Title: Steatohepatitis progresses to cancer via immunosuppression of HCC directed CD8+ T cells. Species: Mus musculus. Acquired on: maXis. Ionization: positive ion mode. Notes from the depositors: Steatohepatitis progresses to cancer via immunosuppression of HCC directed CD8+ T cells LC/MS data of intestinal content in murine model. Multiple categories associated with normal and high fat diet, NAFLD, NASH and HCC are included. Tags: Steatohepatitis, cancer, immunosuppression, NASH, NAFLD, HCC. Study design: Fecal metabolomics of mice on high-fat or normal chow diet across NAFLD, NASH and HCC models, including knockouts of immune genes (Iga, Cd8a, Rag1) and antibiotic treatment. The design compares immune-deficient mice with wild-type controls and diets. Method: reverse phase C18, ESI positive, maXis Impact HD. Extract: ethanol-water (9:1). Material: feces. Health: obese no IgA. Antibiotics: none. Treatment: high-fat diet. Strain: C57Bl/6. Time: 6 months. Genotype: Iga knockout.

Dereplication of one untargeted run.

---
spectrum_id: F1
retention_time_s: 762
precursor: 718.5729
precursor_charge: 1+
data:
  - [124.9990, 45, "C2H6O4P+"]
  - [184.0741, 999, "C5H15NO4P+"]
  - [185.0771, 44]
  - [577.5209, 69, "C37H69O4+"]
  - [578.5226, 47]
  - [718.5734, 289, "C40H81NO7P+ (precursor)"]
-> [M+H]+ of PC O-32:1, C40H80NO7P (rule-based lipid annotation). Only the total of carbons and double bonds is known.

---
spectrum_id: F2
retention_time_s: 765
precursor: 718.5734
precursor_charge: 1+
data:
  - [124.9988, 54, "C2H6O4P+"]
  - [184.0737, 999, "C5H15NO4P+"]
  - [185.0768, 50]
  - [577.5220, 156]
  - [578.5284, 61, "C33H73NO4P+"]
  - [715.5759, 38]
  - [716.5616, 41]
  - [718.5754, 659, "C40H81NO7P+ (precursor)"]
-> ether phosphatidylcholine; PC O-32:1; C40H80NO7P; [M+H]+.

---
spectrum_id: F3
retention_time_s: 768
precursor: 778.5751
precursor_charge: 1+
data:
  - [164.0094, 110]
  - [184.0741, 999, "C5H15NO4P+"]
  - [307.2998, 77, "C21H39O+"]
  - [361.2777, 121, "C26H35N+•"]
  - [385.2717, 67]
  - [387.2937, 170, "C28H37N+•"]
  - [389.3021, 88]
  - [390.2830, 58]
  - [392.3001, 115]
  - [597.4872, 62]
  - [637.5609, 68]
  - [638.5599, 79]
  - [639.5699, 64, "C43H75O3+"]
  - [731.4857, 93]
  - [774.5386, 321]
  - [775.5417, 215]
  - [776.5530, 156]
  - [778.5731, 258, "C45H81NO7P+ (precursor)"]
-> Best ion formula, uncertain: C45H81NO7P+.

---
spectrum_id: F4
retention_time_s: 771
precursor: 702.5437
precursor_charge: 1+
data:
  - [83.0843, 63]
  - [111.1167, 74, "C8H15+"]
  - [124.9987, 51]
  - [184.0742, 339, "C5H15NO4P+"]
  - [185.0817, 53, "C9H13O4+"]
  - [266.2902, 79]
  - [279.2700, 108]
  - [313.2777, 418, "C22H35N+•"]
  - [314.2765, 112]
  - [339.2912, 999, "C24H37N+•"]
  - [340.2907, 131]
  - [364.2623, 283]
  - [365.2678, 67]
  - [390.2762, 195, "C20H41NO4P+"]
  - [462.3021, 71]
  - [561.5260, 222, "C37H69O3+"]
  - [562.5241, 140]
  - [702.5458, 784, "C39H77NO7P+ (precursor)"]
-> Composition C39H77NO7P+; not identified further.

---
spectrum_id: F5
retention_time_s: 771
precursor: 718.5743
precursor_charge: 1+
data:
  - [125.0002, 57, "C2H6O4P+"]
  - [184.0743, 999]
  - [185.0793, 57]
  - [577.5205, 73, "C37H69O4+"]
  - [578.5307, 38]
  - [715.5428, 36]
  - [715.5988, 33]
  - [718.5754, 275, "C40H81NO7P+ (precursor)"]
-> Level 3: PC O-32:1 | C40H80NO7P | [M+H]+.
